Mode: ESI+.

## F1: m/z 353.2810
81.0695 / 100 [C6H9+]
93.0706 / 61 [C7H9+]
182.1529 / 46 [C11H20NO+ (C9H17NO2 lost)]
79.0542 / 44 [C6H7+]
119.0845 / 36 [C9H11+]
121.1003 / 29 [C9H13+]
107.0875 / 28 [C8H11+]
91.0544 / 27 [C7H7+]
133.1025 / 26 [C10H13+]
105.0685 / 26 [C8H9+]
300.2374 / 23
168.1371 / 21 [C10H18NO+ (C10H19NO2 lost)]
95.0852 / 20 [C7H11+]
319.2252 / 20
301.2220 / 19
336.2560 / 17 [C20H34NO3+ (NH3 lost)]
154.1222 / 17 [C9H16NO+ (C11H21NO2 lost)]
131.0856 / 17 [C10H11+]
Call: Formula only (level 4): C20H36N2O3, [M+H]+. RT 3.0 min.

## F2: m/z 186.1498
81.0697 / 100 [C6H9+ (C4H11NO2 lost)]
95.0853 / 29 [C7H11+ (C3H9NO2 lost)]
83.0837 / 19
93.0702 / 15 [C7H9+ (C3H11NO2 lost)]
186.1486 / 14 [precursor]
91.0542 / 14 [C7H7+ (C3H13NO2 lost)]
82.0722 / 9
137.0988 / 8
105.0413 / 8
79.0518 / 8
109.1058 / 7
86.0579 / 7
85.0651 / 7 [C5H9O+ (C5H11NO lost)]
154.1228 / 7 [C9H16NO+ (CH4O lost)]
168.1348 / 4
169.1221 / 4
97.0666 / 4
133.9760 / 4
Call: Ion formula C10H20NO2+; adduct and structure open. (p = 1.00). RT 2.7 min.
Candidates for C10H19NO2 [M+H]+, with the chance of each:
Atagabalin, CC1CC(CN)(CC(=O)O)CC1C: 0.26
not listed: 0.74

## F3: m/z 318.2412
318.2387 / 100 [precursor]
116.1075 / 21 [C6H14NO+]
81.0708 / 17 [C6H9+]
91.0522 / 16
276.1506 / 13
92.0503 / 13 [C6H6N+]
159.1168 / 13 [C12H15+ (C6H18NNaO2 lost)]
84.0881 / 12
145.0110 / 12
101.0596 / 11 [C5H9O2+]
270.1063 / 11
247.0495 / 11
140.9845 / 10
189.1622 / 10
120.0787 / 9 [C6H11NNa+ (C12H22O2 lost)]
156.9157 / 8
190.8710 / 8
180.9592 / 8
Call: Ion formula C18H33NNaO2+; adduct and structure open. This ion alone may not settle the call. (p = 0.95). RT 3.8 min.

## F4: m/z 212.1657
166.1611 / 100 [C11H20N+ (CH2O2 lost)]
96.0826 / 68 [C6H10N+ (C6H12O2 lost)]
81.0689 / 53 [C6H9+ (C6H13NO2 lost)]
79.0538 / 48 [C6H7+ (C6H15NO2 lost)]
83.0888 / 45
93.0687 / 45 [C7H9+ (C5H13NO2 lost)]
212.1634 / 41 [precursor]
105.0694 / 40 [C8H9+ (C4H13NO2 lost)]
108.0909 / 36
95.0863 / 34 [C7H11+ (C5H11NO2 lost)]
121.1020 / 28 [C9H13+ (C3H9NO2 lost)]
91.0538 / 28 [C7H7+ (C5H15NO2 lost)]
194.1566 / 24 [C12H20NO+ (H2O lost)]
149.1328 / 21 [C11H17+ (CH5NO2 lost)]
142.1568 / 20
94.0749 / 20
79.0073 / 19
128.1037 / 19
Call: Ion formula C12H22NO2+; adduct and structure open. (p = 0.96). RT 2.7 min.

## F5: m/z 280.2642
81.0702 / 100 [C6H9+ (C12H25NO lost)]
95.0841 / 42 [C7H11+ (C11H23NO lost)]
93.0691 / 23 [C7H9+ (C11H25NO lost)]
83.0858 / 20 [C6H11+ (C12H23NO lost)]
79.0562 / 18 [C6H7+]
280.2603 / 16
109.1001 / 15 [C8H13+ (C10H21NO lost)]
105.0678 / 12
91.0519 / 12
107.0854 / 11 [C8H11+ (C10H23NO lost)]
245.2238 / 11
133.1042 / 11
95.0495 / 10 [C6H7O+ (C12H27N lost)]
119.0852 / 10 [C9H11+ (C9H23NO lost)]
97.1018 / 10 [C7H13+ (C11H21NO lost)]
123.1168 / 9 [C9H15+ (C9H19NO lost)]
122.1085 / 8
97.0658 / 8 [C6H9O+ (C12H25N lost)]
Call: Ion formula C18H34NO+; adduct and structure open. (p = 0.99). RT 4.5 min.

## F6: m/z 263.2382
81.0696 / 100 [C6H9+ (C12H22O lost)]
95.0847 / 53 [C7H11+ (C11H20O lost)]
93.0704 / 26 [C7H9+ (C11H22O lost)]
109.1007 / 24 [C8H13+ (C10H18O lost)]
79.0538 / 21 [C6H7+ (C12H24O lost)]
105.0461 / 19
91.0553 / 16 [C7H7+ (C11H24O lost)]
119.0824 / 12
105.0668 / 10
92.0579 / 10
149.1339 / 9 [C11H17+ (C7H14O lost)]
103.0592 / 9
82.0757 / 8
80.0607 / 7
135.1202 / 7
146.1063 / 7
161.1357 / 7
94.0666 / 6
Call: Ion formula C18H31O+; adduct and structure open. (p = 1.00). RT 4.6 min.

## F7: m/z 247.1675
124.0867 / 100 [C6H10N3+ (C6H9N3 lost)]
148.0883 / 18 [C8H10N3+ (C4H9N3 lost)]
107.0595 / 18 [C6H7N2+ (C6H12N4 lost)]
83.0614 / 12 [C4H7N2+ (C8H12N4 lost)]
146.0810 / 5
136.0615 / 4
247.1661 / 4 [precursor]
98.9956 / 4
132.0436 / 4
122.0523 / 3
136.1111 / 3
114.0645 / 3
149.1206 / 3
206.1364 / 3
83.0862 / 3
125.0768 / 3
121.0418 / 3
119.0617 / 2
Call: Tentative composition C12H19N6+. (p = 0.74). RT 7.4 min.

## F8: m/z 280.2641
79.0551 / 100 [C6H7+]
81.0703 / 94 [C6H9+ (C12H25NO lost)]
91.0548 / 81 [C7H7+ (C11H27NO lost)]
95.0874 / 79 [C7H11+ (C11H23NO lost)]
105.0697 / 68 [C8H9+ (C10H25NO lost)]
97.0641 / 56 [C6H9O+ (C12H25N lost)]
93.0697 / 49 [C7H9+ (C11H25NO lost)]
263.2440 / 48
109.0636 / 40 [C7H9O+ (C11H25N lost)]
109.1021 / 39 [C8H13+ (C10H21NO lost)]
83.0850 / 31 [C6H11+ (C12H23NO lost)]
107.0879 / 29
280.2661 / 27 [precursor]
116.9863 / 23
245.2281 / 22 [C18H29+ (H2O + NH3 lost)]
95.0504 / 21 [C6H7O+ (C12H27N lost)]
175.1449 / 20
219.2160 / 17
Call: Ion formula C18H34NO+; adduct and structure open. (p = 0.98). RT 3.8 min.

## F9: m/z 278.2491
81.0694 / 100 [C6H9+ (C12H23NO lost)]
95.0849 / 50 [C7H11+ (C11H21NO lost)]
93.0695 / 26 [C7H9+ (C11H23NO lost)]
79.0546 / 25 [C6H7+ (C12H25NO lost)]
107.0828 / 16
83.0859 / 14 [C6H11+ (C12H21NO lost)]
109.1000 / 14 [C8H13+ (C10H19NO lost)]
133.1015 / 13 [C10H13+ (C8H19NO lost)]
105.0430 / 12
96.0871 / 11
149.0222 / 11
91.0572 / 11
105.0694 / 10 [C8H9+ (C10H23NO lost)]
129.0689 / 8 [C10H9+ (C8H23NO lost)]
121.0990 / 8
278.2481 / 8 [precursor]
97.1019 / 7 [C7H13+ (C11H19NO lost)]
80.0551 / 7
Call: Ion formula C18H32NO+; adduct and structure open. (p = 0.93). RT 4.3 min.

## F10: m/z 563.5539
282.2799 / 100 [C18H36NO+]
83.0855 / 52 [C6H11+]
95.0862 / 31 [C7H11+]
81.0701 / 27 [C6H9+]
97.1014 / 27 [C7H13+]
265.2515 / 22 [C18H33O+]
100.0749 / 22 [C5H10NO+]
121.1005 / 22 [C9H13+]
97.0645 / 17 [C6H9O+]
247.2422 / 17 [C18H31+]
86.0607 / 17 [C4H8NO+]
79.0544 / 17 [C6H7+]
283.2808 / 15
114.0909 / 14 [C6H12NO+]
93.0706 / 13 [C7H9+]
149.1320 / 12 [C11H17+]
123.1175 / 10 [C9H15+]
107.0838 / 9 [C8H11+]
Call: Ion formula C36H71N2O2+; adduct and structure open. Likely class: Fatty Acyls. (p = 1.00). RT 4.9 min.

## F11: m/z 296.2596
81.0695 / 100 [C6H9+]
158.1894 / 92 [C10H24N+ (C8H10O2 lost)]
93.0686 / 65 [C7H9+]
123.1148 / 61
186.2236 / 51 [C12H28N+ (C6H6O2 lost)]
279.2316 / 44 [C18H31O2+ (NH3 lost)]
95.0901 / 39
83.0493 / 39 [C5H7O+]
111.0804 / 35 [C7H11O+ (C11H23NO lost)]
119.0847 / 31 [C9H11+ (C9H23NO2 lost)]
91.0530 / 30 [C7H7+]
106.0737 / 25
79.0493 / 24
172.1229 / 24
233.2262 / 24 [C17H29+ (CH5NO2 lost)]
163.1152 / 23
79.0621 / 23
153.1298 / 22
Call: Ion formula C18H34NO2+; adduct and structure open. (p = 0.92). RT 3.9 min.

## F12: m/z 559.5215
95.0853 / 100 [C7H11+]
81.0696 / 94 [C6H9+]
83.0855 / 65 [C6H11+]
109.1015 / 54 [C8H13+]
280.2641 / 39 [C18H34NO+]
79.0550 / 31 [C6H7+]
107.0853 / 24 [C8H11+]
93.0696 / 24 [C7H9+]
121.1018 / 23 [C9H13+]
97.1007 / 21 [C7H13+]
105.0711 / 21 [C8H9+]
263.2373 / 20 [C18H31O+]
100.0775 / 18 [C5H10NO+]
91.0522 / 15 [C2H7N2O2+]
86.0599 / 14 [C4H8NO+]
119.0853 / 14 [C9H11+]
123.1164 / 13 [C9H15+]
133.1024 / 12 [C10H13+]
Call: Ion formula C36H67N2O2+; adduct and structure open. (p = 0.95). RT 4.6 min.

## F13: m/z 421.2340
421.2347 / 100 [precursor]
321.1439 / 77 [C12H27NaO6P+ (C6H12O lost)]
221.0553 / 33
146.9817 / 23 [C2H5NaO4P+]
120.9669 / 7 [C2H2O4P+]
376.2663 / 7
216.9776 / 5
322.1486 / 5
218.1274 / 4
292.2063 / 3
203.0447 / 3
291.0150 / 3
171.0873 / 3
157.0589 / 2
248.1208 / 2
108.0924 / 2
222.0553 / 2
123.0544 / 2
Call: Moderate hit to Tri(butoxyethyl)phosphate, CCCCOCCOP(=O)(OCCOCCCC)OCCOCCCC; C18H39O7P as [M+Na]+. The formula is firmer than the structure. Class: Organic acids and derivatives / Organic phosphoric acids and derivatives. RT 4.2 min.

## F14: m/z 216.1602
198.1491 / 100 [C11H20NO2+ (H2O lost)]
170.1540 / 43 [C10H20NO+ (CH2O2 lost)]
153.1274 / 39 [C10H17O+ (CH5NO2 lost)]
93.0706 / 37 [C7H9+ (C4H13NO3 lost)]
135.1174 / 37 [C10H15+ (CH7NO3 lost)]
97.0648 / 28 [C6H9O+ (C5H13NO2 lost)]
107.0872 / 28 [C8H11+ (C3H11NO3 lost)]
79.0541 / 27 [C6H7+ (C5H15NO3 lost)]
100.0773 / 25 [C5H10NO+ (C6H12O2 lost)]
83.0855 / 23 [C6H11+ (C5H11NO3 lost)]
152.1425 / 23 [C10H18N+ (CH2O2 + H2O lost)]
109.1013 / 19 [C8H13+ (C3H9NO3 lost)]
180.1416 / 19
91.0550 / 19 [C7H7+ (C4H15NO3 lost)]
95.0859 / 15 [C7H11+ (C4H11NO3 lost)]
121.1012 / 15 [C9H13+ (C2H9NO3 lost)]
94.0737 / 13
105.0435 / 12
Call: Likely formula C11H21NO3 ([M+H]+, ion C11H22NO3+). (p = 0.94). RT 2.7 min.
Candidates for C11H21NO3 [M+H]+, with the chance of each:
11-amino-11-oxoundecanoic acid, NC(=O)CCCCCCCCCC(=O)O (in silico): 0.19
11-amino-2-oxoundecanoic acid, NCCCCCCCCCC(=O)C(=O)O: 0.03
not listed: 0.78

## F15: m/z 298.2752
95.0851 / 100 [C7H11+]
81.0706 / 70 [C6H9+]
79.0531 / 42 [C6H7+]
93.0671 / 29
109.0652 / 24 [C7H9O+ (C11H27NO lost)]
91.0532 / 23 [C7H7+]
105.0703 / 23 [C8H9+ (C10H27NO2 lost)]
123.0801 / 20 [C8H11O+ (C10H25NO lost)]
123.1144 / 20
97.1004 / 20 [C7H13+]
109.1003 / 16 [C8H13+ (C10H23NO2 lost)]
139.1107 / 15 [C9H15O+ (C9H21NO lost)]
96.0840 / 14
121.0978 / 14
100.0752 / 12 [C5H10NO+ (C13H26O lost)]
149.1293 / 11
99.0633 / 11
160.9932 / 11
Call: Ion formula C18H36NO2+; adduct and structure open. (p = 0.97). RT 4.1 min.

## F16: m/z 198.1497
198.1488 / 100 [precursor]
93.0700 / 66 [C7H9+ (C4H11NO2 lost)]
79.0557 / 61 [C6H7+ (C5H13NO2 lost)]
180.1400 / 48 [C11H18NO+ (H2O lost)]
152.1429 / 47 [C10H18N+ (CH2O2 lost)]
135.1150 / 27
105.0434 / 26
83.0856 / 24 [C6H11+ (C5H9NO2 lost)]
85.0631 / 23 [C5H9O+ (C6H11NO lost)]
128.1440 / 22 [C8H18N+ (C3H2O2 lost)]
91.0542 / 19 [C7H7+ (C4H13NO2 lost)]
110.0953 / 19 [C7H12N+ (C4H8O2 lost)]
153.1263 / 19 [C10H17O+ (CH3NO lost)]
86.0602 / 15 [C4H8NO+ (C7H12O lost)]
107.0858 / 13 [C8H11+ (C3H9NO2 lost)]
95.0852 / 12 [C7H11+ (C4H9NO2 lost)]
111.1149 / 11
111.0834 / 10
Call: Ion formula C11H20NO2+; adduct and structure open. (p = 1.00). RT 2.6 min.

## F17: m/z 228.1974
95.0850 / 100 [C7H11+ (C6H15NO2 lost)]
81.0687 / 85 [C6H9+ (C7H17NO2 lost)]
79.0550 / 26 [C6H7+ (C7H19NO2 lost)]
175.1469 / 26 [C13H19+ (2 H2O + NH3 lost)]
109.0981 / 24
211.1685 / 19 [C13H23O2+ (NH3 lost)]
83.0840 / 17 [C6H11+ (C7H15NO2 lost)]
123.1196 / 16
91.0564 / 15
116.9683 / 11
133.1005 / 11 [C10H13+ (C3H13NO2 lost)]
154.9651 / 10
97.0965 / 10
107.0813 / 10
121.1012 / 10 [C9H13+ (C4H13NO2 lost)]
109.0650 / 9 [C7H9O+ (C6H17NO lost)]
184.1736 / 9
100.0856 / 9
Call: Ion formula C13H26NO2+; adduct and structure open. (p = 0.98). RT 3.0 min.

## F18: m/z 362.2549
81.0696 / 100 [C6H9+]
95.0849 / 63 [C7H11+]
79.0550 / 43 [C6H7+]
93.0708 / 31 [C7H9+]
76.0377 / 31 [C2H6NO2+]
251.2000 / 25 [C16H27O2+ (C2H9NO4 lost)]
83.0863 / 24 [C6H11+]
107.0853 / 23 [C8H11+]
139.1096 / 20
83.0509 / 18 [C5H7O+]
91.0549 / 17 [C7H7+]
109.1017 / 16 [C8H13+]
121.1014 / 12 [C9H13+]
173.1322 / 11 [C13H17+ (C5H19NO6 lost)]
97.0992 / 9
121.0618 / 9
81.0332 / 8 [C5H5O+]
233.1893 / 8 [C16H25O+ (C2H11NO5 lost)]
Call: Likely formula C18H35NO6 ([M+H]+, ion C18H36NO6+). Likely class: Carboxylic acids and derivatives. (p = 0.93). RT 2.6 min.
Candidates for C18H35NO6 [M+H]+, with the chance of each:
O=C(O)CNC(=O)CCCCCCCC(O)C(O)CCCCCCO (in silico): 0.12
not listed: 0.88

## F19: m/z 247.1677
124.0857 / 100 [C6H10N3+ (C6H9N3 lost)]
148.0881 / 24 [C8H10N3+ (C4H9N3 lost)]
165.1124 / 10 [C8H13N4+ (C4H6N2 lost)]
113.0697 / 8
204.0865 / 7
247.1664 / 7 [precursor]
125.0839 / 6 [C5H9N4+ (C7H10N2 lost)]
81.0704 / 6 [C6H9+ (C6H10N6 lost)]
76.9278 / 6
142.9785 / 6
147.0441 / 6
176.9863 / 6
188.1423 / 4
161.9586 / 3
Call: Ion formula C12H19N6+; adduct and structure open. (p = 0.98). RT 6.3 min.

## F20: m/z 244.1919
79.0539 / 100 [C6H7+ (C7H19NO3 lost)]
226.1783 / 81 [C13H24NO2+ (H2O lost)]
83.0860 / 47 [C6H11+ (C7H15NO3 lost)]
163.1489 / 45 [C12H19+ (CH7NO3 lost)]
81.0705 / 45 [C6H9+ (C7H17NO3 lost)]
95.0849 / 44 [C7H11+ (C6H15NO3 lost)]
181.1717 / 36
180.1732 / 34 [C12H22N+ (CH2O2 + H2O lost)]
100.0769 / 32 [C5H10NO+ (C8H16O2 lost)]
97.0648 / 31 [C6H9O+ (C7H17NO2 lost)]
97.1010 / 31 [C7H13+ (C6H13NO3 lost)]
198.1855 / 30 [C12H24NO+ (CH2O2 lost)]
208.1723 / 29 [C13H22NO+ (2 H2O lost)]
107.0862 / 25 [C8H11+ (C5H15NO3 lost)]
227.1754 / 24
209.1521 / 18 [C13H21O2+ (H2O + NH3 lost)]
86.0609 / 18 [C4H8NO+ (C9H18O2 lost)]
93.0694 / 17 [C7H9+ (C6H17NO3 lost)]
Call: Likely formula C13H25NO3 ([M+H]+, ion C13H26NO3+). (p = 0.99). RT 2.9 min.
Candidates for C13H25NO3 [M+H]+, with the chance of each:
13-amino-13-oxotridecanoic acid, NC(=O)CCCCCCCCCCCC(=O)O (in silico): 0.21
10-oxo-10-(propylamino)decanoic acid, CCCNC(=O)CCCCCCCCC(=O)O: 0.03
not listed: 0.76

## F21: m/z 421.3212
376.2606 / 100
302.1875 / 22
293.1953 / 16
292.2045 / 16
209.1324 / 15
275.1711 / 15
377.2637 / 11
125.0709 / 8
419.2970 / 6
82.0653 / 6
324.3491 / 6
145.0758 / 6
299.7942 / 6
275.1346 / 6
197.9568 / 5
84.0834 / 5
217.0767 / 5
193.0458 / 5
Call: Unassigned. RT 3.5 min.

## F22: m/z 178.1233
91.0544 / 100 [C7H7+ (C4H9NO lost)]
119.0471 / 17
96.9945 / 10
94.8984 / 9
Call: Ion formula C11H16NO+; adduct and structure open. (p = 0.99). RT 5.8 min.

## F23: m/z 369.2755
182.1545 / 100 [C11H20NO+ (C9H17NO3 lost)]
171.1487 / 68 [C9H19N2O+ (C11H18O3 lost)]
154.1231 / 63 [C9H16NO+]
81.0694 / 59 [C6H9+]
133.0896 / 42
93.0705 / 31 [C7H9+]
199.1815 / 29 [C11H23N2O+ (C9H14O3 lost)]
95.0876 / 29
168.1388 / 24 [C10H18NO+]
369.2718 / 23 [precursor]
80.0514 / 20 [C5H6N+]
352.2514 / 20 [C20H34NO4+ (NH3 lost)]
196.1696 / 20 [C12H22NO+ (C8H15NO3 lost)]
96.0821 / 19 [C6H10N+]
109.0993 / 18
124.1134 / 17 [C8H14N+]
101.0592 / 16 [C5H9O2+]
91.0557 / 15 [C7H7+]
Call: Tentative composition C20H37N2O4+. (p = 0.60). RT 2.9 min.

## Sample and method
Acquired on: maXis
Run type: blank
Method: aqueous extract
Project: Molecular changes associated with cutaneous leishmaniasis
Keywords: Leishmania major, cutaneous leishmaniasis, footpads, cell culture, parasite
